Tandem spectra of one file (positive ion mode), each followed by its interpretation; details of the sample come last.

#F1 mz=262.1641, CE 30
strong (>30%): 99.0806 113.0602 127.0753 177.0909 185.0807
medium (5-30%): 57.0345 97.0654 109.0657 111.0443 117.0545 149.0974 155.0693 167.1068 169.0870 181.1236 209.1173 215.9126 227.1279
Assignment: Likely formula C12H20O5 ([M+NH4]+, ion C12H24NO5+). Estimated probability 0.95. Observed at 8.5 min.
Assigned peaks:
57.0345: C3H5O+
97.0654: C6H9O+
99.0806: C6H11O+
109.0657: C7H9O+
111.0443: C6H7O2+
113.0602: C6H9O2+
117.0545: C5H9O3+
127.0753: C7H11O2+
149.0974: C10H13O+
167.1068: C10H15O2+ loss of C2H9NO3
169.0870: C9H13O3+ loss of C3H11NO2
177.0909: C11H13O2+ loss of CH11NO3
181.1236: C11H17O2+ loss of CH7NO3
185.0807: C9H13O4+ loss of C3H11NO
209.1173: C12H17O3+ loss of 2 H2O + NH3
227.1279: C12H19O4+ loss of H2O + NH3

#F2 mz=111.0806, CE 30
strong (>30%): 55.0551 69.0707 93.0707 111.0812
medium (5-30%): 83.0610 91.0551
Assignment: Ion formula C7H11O+; adduct and structure open. Possibly formed in the source. Estimated probability 1.00. Observed at 8.4 min.
Assigned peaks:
55.0551: C4H7+ loss of C3H4O
69.0707: C5H9+ loss of C2H2O
93.0707: C7H9+ loss of H2O
111.0812: C7H11O+ precursor

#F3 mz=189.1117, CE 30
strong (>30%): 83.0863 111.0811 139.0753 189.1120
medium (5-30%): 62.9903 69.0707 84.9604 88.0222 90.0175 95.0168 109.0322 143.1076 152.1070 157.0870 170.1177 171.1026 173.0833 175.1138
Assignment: Likely formula C9H16O4 ([M+H]+, ion C9H17O4+). Estimated probability 0.95. Observed at 8.5 min.
Structure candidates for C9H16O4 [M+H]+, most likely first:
Suberic acid monomethyl ester, COC(=O)CCCCCCC(=O)O, p=0.13
Azelaic acid, O=C(O)CCCCCCCC(=O)O, p=0.05
other, p=0.82
Assigned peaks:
69.0707: C5H9+
83.0863: C6H11+
111.0811: C7H11O+ loss of C2H6O3
139.0753: C8H11O2+ loss of CH6O2
143.1076: C8H15O2+ loss of CH2O2
157.0870: C8H13O3+ loss of CH4O
171.1026: C9H15O3+ loss of H2O
189.1120: C9H17O4+ precursor

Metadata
Organism: Homo sapiens
Acquired on: Agilent 6545 QTOF
Sample metadata: material: breast cancer cells; strain: MDA-MB-231; extract: 80% methanol; genotype: control (empty vector); chromatography: Reversed phase; Agilent InfityLab Poroshell 120 SB-C18 (100 x 2.1mm, 2.7um)
Data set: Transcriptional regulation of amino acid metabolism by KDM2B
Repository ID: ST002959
